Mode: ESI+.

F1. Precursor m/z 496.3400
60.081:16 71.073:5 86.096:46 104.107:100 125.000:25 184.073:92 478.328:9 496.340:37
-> Fragments are those of a lysophosphatidylcholine. Mass fits LPC 16:0, C24H50NO7P, as [M+H]+. Retention time: 447 s.
Fragment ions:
  496.340: C24H51NO7P+ (precursor)
  478.328: C24H49NO6P+ loss of H2O
  184.073: C5H15NO4P+
  125.000: C2H6O4P+
  104.107: C5H14NO+
  86.096: C5H12N+
  60.081: C3H10N+

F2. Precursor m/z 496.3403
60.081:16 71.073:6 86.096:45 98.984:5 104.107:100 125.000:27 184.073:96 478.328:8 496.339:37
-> Level 3: LPC 16:0 | C24H50NO7P | [M+H]+. Retention time: 451 s.
Fragment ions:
  496.339: C24H51NO7P+ (precursor)
  478.328: C24H49NO6P+ loss of H2O
  184.073: C5H15NO4P+
  125.000: C2H6O4P+
  104.107: C5H14NO+
  98.984: H4O4P+
  86.096: C5H12N+
  60.081: C3H10N+

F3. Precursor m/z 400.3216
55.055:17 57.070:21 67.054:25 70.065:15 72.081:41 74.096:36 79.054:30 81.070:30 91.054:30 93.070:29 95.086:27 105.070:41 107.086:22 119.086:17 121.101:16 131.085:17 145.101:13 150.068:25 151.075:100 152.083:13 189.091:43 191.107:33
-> Tentative composition C26H42NO2+. Confidence 0.53. Retention time: 455 s.
Fragment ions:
  191.107: C12H15O2+
  189.091: C12H13O2+
  152.083: C9H12O2+•
  151.075: C9H11O2+
  150.068: C9H10O2+•
  145.101: C11H13+
  131.085: C10H11+
  121.101: C9H13+
  119.086: C9H11+
  107.086: C8H11+
  105.070: C8H9+
  95.086: C7H11+
  93.070: C7H9+
  91.054: C7H7+
  81.070: C6H9+
  79.054: C6H7+
  74.096: C4H12N+
  72.081: C4H10N+
  70.065: C4H8N+
  67.054: C5H7+
  57.070: C4H9+
  55.055: C4H7+

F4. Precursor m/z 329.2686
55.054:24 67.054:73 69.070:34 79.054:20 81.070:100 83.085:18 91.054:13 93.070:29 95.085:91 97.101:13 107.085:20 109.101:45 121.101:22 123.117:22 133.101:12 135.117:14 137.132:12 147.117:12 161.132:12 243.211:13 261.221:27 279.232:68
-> Ion C19H37O4+, likely [M+H]+ of C19H36O4; structure open. Confidence 0.87. Retention time: 443 s.
Fragment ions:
  279.232: C18H31O2+ loss of CH6O2
  261.221: C18H29O+ loss of CH8O3
  243.211: C18H27+ loss of CH10O4
  161.132: C12H17+
  147.117: C11H15+
  137.132: C10H17+
  135.117: C10H15+
  133.101: C10H13+
  123.117: C9H15+
  121.101: C9H13+
  109.101: C8H13+
  107.085: C8H11+
  97.101: C7H13+
  95.085: C7H11+
  93.070: C7H9+
  91.054: C7H7+
  83.085: C6H11+
  81.070: C6H9+
  79.054: C6H7+
  69.070: C5H9+
  67.054: C5H7+
  55.054: C4H7+

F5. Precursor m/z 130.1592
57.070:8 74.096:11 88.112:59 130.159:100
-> The ion is C8H20N+. Confidence 1.00. Retention time: 450 s.
Fragment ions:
  130.159: C8H20N+ (precursor)
  88.112: C5H14N+ loss of C3H6
  74.096: C4H12N+ loss of C4H8
  57.070: C4H9+ loss of C4H11N

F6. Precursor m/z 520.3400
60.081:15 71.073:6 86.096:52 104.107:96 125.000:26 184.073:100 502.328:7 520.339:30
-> LPC 18:2, C26H50NO7P, [M+H]+; lysophosphatidylcholine by its class-specific fragments. Retention time: 445 s.
Fragment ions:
  520.339: C26H51NO7P+ (precursor)
  502.328: C26H49NO6P+ loss of H2O
  184.073: C5H15NO4P+
  125.000: C2H6O4P+
  104.107: C5H14NO+
  86.096: C5H12N+
  60.081: C3H10N+

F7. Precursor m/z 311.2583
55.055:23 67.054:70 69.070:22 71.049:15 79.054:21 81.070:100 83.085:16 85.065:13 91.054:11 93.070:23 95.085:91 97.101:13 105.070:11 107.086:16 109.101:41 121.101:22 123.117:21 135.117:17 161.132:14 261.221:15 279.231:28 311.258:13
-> The ion is C19H35O3+. Confidence 1.00. Retention time: 452 s.
Fragment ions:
  311.258: C19H35O3+ (precursor)
  279.231: C18H31O2+ loss of CH4O
  261.221: C18H29O+ loss of CH6O2
  161.132: C12H17+
  135.117: C10H15+
  123.117: C9H15+
  121.101: C9H13+
  109.101: C8H13+
  107.086: C8H11+
  105.070: C8H9+
  97.101: C7H13+
  95.085: C7H11+
  93.070: C7H9+
  91.054: C7H7+
  85.065: C5H9O+
  83.085: C6H11+
  81.070: C6H9+
  79.054: C6H7+
  71.049: C4H7O+
  69.070: C5H9+
  67.054: C5H7+
  55.055: C4H7+

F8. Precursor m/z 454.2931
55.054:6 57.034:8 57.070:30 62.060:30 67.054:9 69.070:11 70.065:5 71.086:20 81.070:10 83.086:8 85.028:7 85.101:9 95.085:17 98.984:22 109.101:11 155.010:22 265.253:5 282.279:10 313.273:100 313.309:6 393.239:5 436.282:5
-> [M+H]+ of LPE 16:0, C21H44NO7P (rule-based lipid annotation). Retention time: 454 s.
Fragment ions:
  436.282: C21H43NO6P+ loss of H2O
  393.239: C19H38O6P+ loss of C2H7NO
  313.309: C20H41O2+
  313.273: C19H37O3+
  282.279: C18H36NO+
  265.253: C18H33O+
  155.010: C3H8O5P+
  109.101: C8H13+
  98.984: H4O4P+
  95.085: C7H11+
  85.101: C6H13+
  85.028: C4H5O2+
  83.086: C6H11+
  81.070: C6H9+
  71.086: C5H11+
  70.065: C4H8N+
  69.070: C5H9+
  67.054: C5H7+
  62.060: C2H8NO+
  57.070: C4H9+
  57.034: C3H5O+
  55.054: C4H7+

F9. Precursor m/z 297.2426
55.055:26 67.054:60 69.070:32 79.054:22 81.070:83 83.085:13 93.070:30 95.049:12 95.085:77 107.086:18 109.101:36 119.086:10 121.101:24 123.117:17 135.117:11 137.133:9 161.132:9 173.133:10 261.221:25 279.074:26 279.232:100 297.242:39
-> The ion is C18H33O3+. Confidence 1.00. Retention time: 443 s.
Fragment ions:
  297.242: C18H33O3+ (precursor)
  279.232: C18H31O2+ loss of H2O
  261.221: C18H29O+ loss of 2 H2O
  161.132: C12H17+
  137.133: C10H17+
  135.117: C10H15+
  123.117: C9H15+
  121.101: C9H13+
  119.086: C9H11+
  109.101: C8H13+
  107.086: C8H11+
  95.085: C7H11+
  95.049: C6H7O+
  93.070: C7H9+
  83.085: C6H11+
  81.070: C6H9+
  79.054: C6H7+
  69.070: C5H9+
  67.054: C5H7+
  55.055: C4H7+

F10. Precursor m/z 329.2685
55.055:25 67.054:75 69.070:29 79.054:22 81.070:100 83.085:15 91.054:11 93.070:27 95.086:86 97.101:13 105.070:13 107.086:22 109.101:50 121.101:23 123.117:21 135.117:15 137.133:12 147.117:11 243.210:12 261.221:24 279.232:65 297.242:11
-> Ion C19H37O4+, likely [M+H]+ of C19H36O4; structure open. Confidence 0.87. Retention time: 447 s.
Fragment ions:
  297.242: C18H33O3+ loss of CH4O
  279.232: C18H31O2+ loss of CH6O2
  261.221: C18H29O+ loss of CH8O3
  243.210: C18H27+ loss of CH10O4
  147.117: C11H15+
  137.133: C10H17+
  135.117: C10H15+
  123.117: C9H15+
  121.101: C9H13+
  109.101: C8H13+
  107.086: C8H11+
  105.070: C8H9+
  97.101: C7H13+
  95.086: C7H11+
  93.070: C7H9+
  91.054: C7H7+
  83.085: C6H11+
  81.070: C6H9+
  79.054: C6H7+
  69.070: C5H9+
  67.054: C5H7+
  55.055: C4H7+

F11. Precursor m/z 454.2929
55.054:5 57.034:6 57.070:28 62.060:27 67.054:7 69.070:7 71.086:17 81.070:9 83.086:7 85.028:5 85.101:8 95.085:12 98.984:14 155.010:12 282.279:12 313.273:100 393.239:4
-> Lipid: LPE 16:0 (C21H44NO7P, [M+H]+). Retention time: 450 s.
Fragment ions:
  393.239: C19H38O6P+ loss of C2H7NO
  313.273: C19H37O3+
  282.279: C18H36NO+
  155.010: C3H8O5P+
  98.984: H4O4P+
  95.085: C7H11+
  85.101: C6H13+
  85.028: C4H5O2+
  83.086: C6H11+
  81.070: C6H9+
  71.086: C5H11+
  69.070: C5H9+
  67.054: C5H7+
  62.060: C2H8NO+
  57.070: C4H9+
  57.034: C3H5O+
  55.054: C4H7+

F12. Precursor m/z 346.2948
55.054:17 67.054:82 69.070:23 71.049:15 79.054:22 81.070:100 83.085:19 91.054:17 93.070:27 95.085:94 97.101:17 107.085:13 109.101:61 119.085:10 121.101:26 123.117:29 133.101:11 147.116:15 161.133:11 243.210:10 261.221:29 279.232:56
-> Ion C19H40NO4+, likely [M+NH4]+ of C19H36O4; structure open. Confidence 0.94. Retention time: 445 s.
Fragment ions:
  279.232: C18H31O2+ loss of CH9NO2
  261.221: C18H29O+ loss of CH11NO3
  243.210: C18H27+
  161.133: C12H17+
  147.116: C11H15+
  133.101: C10H13+
  123.117: C9H15+
  121.101: C9H13+
  119.085: C9H11+
  109.101: C8H13+
  107.085: C8H11+
  97.101: C7H13+
  95.085: C7H11+
  93.070: C7H9+
  91.054: C7H7+
  83.085: C6H11+
  81.070: C6H9+
  79.054: C6H7+
  71.049: C4H7O+
  69.070: C5H9+
  67.054: C5H7+
  55.054: C4H7+

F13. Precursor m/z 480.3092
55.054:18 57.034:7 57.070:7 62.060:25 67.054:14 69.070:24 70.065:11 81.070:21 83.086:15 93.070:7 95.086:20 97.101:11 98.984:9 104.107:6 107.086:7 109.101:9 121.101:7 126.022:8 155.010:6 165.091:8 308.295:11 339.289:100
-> Lipid: LPE 18:1 (C23H46NO7P, [M+H]+). Retention time: 453 s.
Fragment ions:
  339.289: C21H39O3+
  308.295: C20H38NO+
  165.091: C10H13O2+
  155.010: C3H8O5P+
  121.101: C9H13+
  109.101: C8H13+
  107.086: C8H11+
  98.984: H4O4P+
  97.101: C7H13+
  95.086: C7H11+
  93.070: C7H9+
  83.086: C6H11+
  81.070: C6H9+
  70.065: C4H8N+
  69.070: C5H9+
  67.054: C5H7+
  62.060: C2H8NO+
  57.070: C4H9+
  57.034: C3H5O+
  55.054: C4H7+

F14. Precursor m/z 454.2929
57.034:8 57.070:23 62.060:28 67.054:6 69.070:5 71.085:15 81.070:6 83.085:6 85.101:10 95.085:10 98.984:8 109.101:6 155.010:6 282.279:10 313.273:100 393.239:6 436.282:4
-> LPE 16:0, C21H44NO7P, [M+H]+; lysophosphatidylethanolamine by its class-specific fragments. Retention time: 446 s.
Fragment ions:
  436.282: C21H43NO6P+ loss of H2O
  393.239: C19H38O6P+ loss of C2H7NO
  313.273: C19H37O3+
  282.279: C18H36NO+
  155.010: C3H8O5P+
  109.101: C8H13+
  98.984: H4O4P+
  95.085: C7H11+
  85.101: C6H13+
  83.085: C6H11+
  81.070: C6H9+
  71.085: C5H11+
  69.070: C5H9+
  67.054: C5H7+
  62.060: C2H8NO+
  57.070: C4H9+
  57.034: C3H5O+

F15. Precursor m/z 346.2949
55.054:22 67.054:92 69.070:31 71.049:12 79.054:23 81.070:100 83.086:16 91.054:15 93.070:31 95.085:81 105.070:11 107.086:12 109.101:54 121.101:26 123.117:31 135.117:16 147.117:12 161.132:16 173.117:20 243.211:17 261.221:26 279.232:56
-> Ion C19H40NO4+, likely [M+NH4]+ of C19H36O4; structure open. Confidence 0.94. Retention time: 449 s.
Fragment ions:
  279.232: C18H31O2+ loss of CH9NO2
  261.221: C18H29O+ loss of CH11NO3
  243.211: C18H27+
  173.117: C9H17O3+
  161.132: C12H17+
  147.117: C11H15+
  135.117: C10H15+
  123.117: C9H15+
  121.101: C9H13+
  109.101: C8H13+
  107.086: C8H11+
  105.070: C8H9+
  95.085: C7H11+
  93.070: C7H9+
  91.054: C7H7+
  83.086: C6H11+
  81.070: C6H9+
  79.054: C6H7+
  71.049: C4H7O+
  69.070: C5H9+
  67.054: C5H7+
  55.054: C4H7+

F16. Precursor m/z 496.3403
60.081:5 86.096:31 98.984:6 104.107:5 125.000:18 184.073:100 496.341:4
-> Fragments are those of a lysophosphatidylcholine. Mass fits LPC 16:0, C24H50NO7P, as [M+H]+. Retention time: 443 s.
Fragment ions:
  496.341: C24H51NO7P+ (precursor)
  184.073: C5H15NO4P+
  125.000: C2H6O4P+
  104.107: C5H14NO+
  98.984: H4O4P+
  86.096: C5H12N+
  60.081: C3H10N+

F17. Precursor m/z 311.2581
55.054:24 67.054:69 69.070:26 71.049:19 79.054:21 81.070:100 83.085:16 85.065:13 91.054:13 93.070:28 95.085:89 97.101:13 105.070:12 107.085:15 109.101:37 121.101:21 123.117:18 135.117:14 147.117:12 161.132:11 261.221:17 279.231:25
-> The ion is C19H35O3+. Class: Fatty Acyls. Confidence 1.00. Retention time: 445 s.
Fragment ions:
  279.231: C18H31O2+ loss of CH4O
  261.221: C18H29O+ loss of CH6O2
  161.132: C12H17+
  147.117: C11H15+
  135.117: C10H15+
  123.117: C9H15+
  121.101: C9H13+
  109.101: C8H13+
  107.085: C8H11+
  105.070: C8H9+
  97.101: C7H13+
  95.085: C7H11+
  93.070: C7H9+
  91.054: C7H7+
  85.065: C5H9O+
  83.085: C6H11+
  81.070: C6H9+
  79.054: C6H7+
  71.049: C4H7O+
  69.070: C5H9+
  67.054: C5H7+
  55.054: C4H7+

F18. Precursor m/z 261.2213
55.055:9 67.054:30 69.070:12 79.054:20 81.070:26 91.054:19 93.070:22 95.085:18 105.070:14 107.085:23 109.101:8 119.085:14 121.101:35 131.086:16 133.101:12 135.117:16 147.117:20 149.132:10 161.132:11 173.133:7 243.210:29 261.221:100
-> The ion is C18H29O+. Confidence 1.00. Retention time: 446 s.
Fragment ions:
  261.221: C18H29O+ (precursor)
  243.210: C18H27+ loss of H2O
  173.133: C13H17+ loss of C5H12O
  161.132: C12H17+
  149.132: C11H17+
  147.117: C11H15+
  135.117: C10H15+
  133.101: C10H13+
  131.086: C10H11+
  121.101: C9H13+
  119.085: C9H11+
  109.101: C8H13+
  107.085: C8H11+
  105.070: C8H9+
  95.085: C7H11+
  93.070: C7H9+
  91.054: C7H7+
  81.070: C6H9+
  79.054: C6H7+
  69.070: C5H9+
  67.054: C5H7+
  55.055: C4H7+

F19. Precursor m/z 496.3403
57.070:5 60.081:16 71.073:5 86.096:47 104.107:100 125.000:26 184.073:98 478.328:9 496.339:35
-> LPC 16:0, C24H50NO7P, [M+H]+; lysophosphatidylcholine by its class-specific fragments. Branching and the place of the chain on the backbone are not determined. Retention time: 454 s.
Fragment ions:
  496.339: C24H51NO7P+ (precursor)
  478.328: C24H49NO6P+ loss of H2O
  184.073: C5H15NO4P+
  125.000: C2H6O4P+
  104.107: C5H14NO+
  86.096: C5H12N+
  60.081: C3H10N+
  57.070: C4H9+

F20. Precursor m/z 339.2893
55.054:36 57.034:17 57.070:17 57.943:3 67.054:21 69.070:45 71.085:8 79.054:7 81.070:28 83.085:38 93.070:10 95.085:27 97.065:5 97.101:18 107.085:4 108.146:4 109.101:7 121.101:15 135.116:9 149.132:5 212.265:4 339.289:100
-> The ion is C21H39O3+. Class: Glycerolipids. Possibly formed in the source. Confidence 1.00. Retention time: 452 s.
Fragment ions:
  339.289: C21H39O3+ (precursor)
  149.132: C11H17+
  135.116: C10H15+
  121.101: C9H13+
  109.101: C8H13+
  107.085: C8H11+
  97.101: C7H13+
  97.065: C6H9O+
  95.085: C7H11+
  93.070: C7H9+
  83.085: C6H11+
  81.070: C6H9+
  79.054: C6H7+
  71.085: C5H11+
  69.070: C5H9+
  67.054: C5H7+
  57.070: C4H9+
  57.034: C3H5O+
  55.054: C4H7+

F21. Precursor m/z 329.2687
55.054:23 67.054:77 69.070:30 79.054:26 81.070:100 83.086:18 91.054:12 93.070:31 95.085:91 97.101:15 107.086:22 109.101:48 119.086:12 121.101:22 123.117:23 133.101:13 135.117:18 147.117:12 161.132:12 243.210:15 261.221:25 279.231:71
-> Ion C19H37O4+, likely [M+H]+ of C19H36O4; structure open. Confidence 0.87. Retention time: 451 s.
Fragment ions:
  279.231: C18H31O2+ loss of CH6O2
  261.221: C18H29O+ loss of CH8O3
  243.210: C18H27+ loss of CH10O4
  161.132: C12H17+
  147.117: C11H15+
  135.117: C10H15+
  133.101: C10H13+
  123.117: C9H15+
  121.101: C9H13+
  119.086: C9H11+
  109.101: C8H13+
  107.086: C8H11+
  97.101: C7H13+
  95.085: C7H11+
  93.070: C7H9+
  91.054: C7H7+
  83.086: C6H11+
  81.070: C6H9+
  79.054: C6H7+
  69.070: C5H9+
  67.054: C5H7+
  55.054: C4H7+

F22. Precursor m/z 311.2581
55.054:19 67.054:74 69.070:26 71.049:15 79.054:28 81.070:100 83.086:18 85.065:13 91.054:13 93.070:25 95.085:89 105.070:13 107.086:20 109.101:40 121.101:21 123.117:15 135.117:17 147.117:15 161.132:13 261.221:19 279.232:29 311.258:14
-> The ion is C19H35O3+. Confidence 1.00. Retention time: 448 s.
Fragment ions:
  311.258: C19H35O3+ (precursor)
  279.232: C18H31O2+ loss of CH4O
  261.221: C18H29O+ loss of CH6O2
  161.132: C12H17+
  147.117: C11H15+
  135.117: C10H15+
  123.117: C9H15+
  121.101: C9H13+
  109.101: C8H13+
  107.086: C8H11+
  105.070: C8H9+
  95.085: C7H11+
  93.070: C7H9+
  91.054: C7H7+
  85.065: C5H9O+
  83.086: C6H11+
  81.070: C6H9+
  79.054: C6H7+
  71.049: C4H7O+
  69.070: C5H9+
  67.054: C5H7+
  55.054: C4H7+

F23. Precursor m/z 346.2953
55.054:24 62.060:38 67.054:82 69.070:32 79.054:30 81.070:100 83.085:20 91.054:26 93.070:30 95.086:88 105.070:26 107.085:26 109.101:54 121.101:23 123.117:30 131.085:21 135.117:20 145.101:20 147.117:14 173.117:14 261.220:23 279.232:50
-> The ion is C19H40NO4+. Confidence 0.99. Retention time: 453 s.
Fragment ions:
  279.232: C18H31O2+ loss of CH9NO2
  261.220: C18H29O+ loss of CH11NO3
  173.117: C9H17O3+
  147.117: C11H15+
  145.101: C11H13+
  135.117: C10H15+
  131.085: C10H11+
  123.117: C9H15+
  121.101: C9H13+
  109.101: C8H13+
  107.085: C8H11+
  105.070: C8H9+
  95.086: C7H11+
  93.070: C7H9+
  91.054: C7H7+
  83.085: C6H11+
  81.070: C6H9+
  79.054: C6H7+
  69.070: C5H9+
  67.054: C5H7+
  55.054: C4H7+

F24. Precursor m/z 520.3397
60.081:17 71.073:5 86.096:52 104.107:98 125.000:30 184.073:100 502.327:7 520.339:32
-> Lipid: LPC 18:2 (C26H50NO7P, [M+H]+). Retention time: 448 s.
Fragment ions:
  520.339: C26H51NO7P+ (precursor)
  502.327: C26H49NO6P+ loss of H2O
  184.073: C5H15NO4P+
  125.000: C2H6O4P+
  104.107: C5H14NO+
  86.096: C5H12N+
  60.081: C3H10N+

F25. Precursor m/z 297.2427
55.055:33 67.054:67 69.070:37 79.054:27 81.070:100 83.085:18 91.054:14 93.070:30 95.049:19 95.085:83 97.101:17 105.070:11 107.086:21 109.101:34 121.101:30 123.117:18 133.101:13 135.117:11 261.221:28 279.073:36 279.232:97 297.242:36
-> The ion is C18H33O3+. Confidence 1.00. Retention time: 452 s.
Fragment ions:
  297.242: C18H33O3+ (precursor)
  279.232: C18H31O2+ loss of H2O
  261.221: C18H29O+ loss of 2 H2O
  135.117: C10H15+
  133.101: C10H13+
  123.117: C9H15+
  121.101: C9H13+
  109.101: C8H13+
  107.086: C8H11+
  105.070: C8H9+
  97.101: C7H13+
  95.085: C7H11+
  95.049: C6H7O+
  93.070: C7H9+
  91.054: C7H7+
  83.085: C6H11+
  81.070: C6H9+
  79.054: C6H7+
  69.070: C5H9+
  67.054: C5H7+
  55.055: C4H7+

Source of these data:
Source: Mus musculus
Instrument: Q Exactive
Sample: material: feces; method: Q Exactive; strain: C57BL/6J
Title: Hyperglycemic Gut Antibiotic Resilience
Tags: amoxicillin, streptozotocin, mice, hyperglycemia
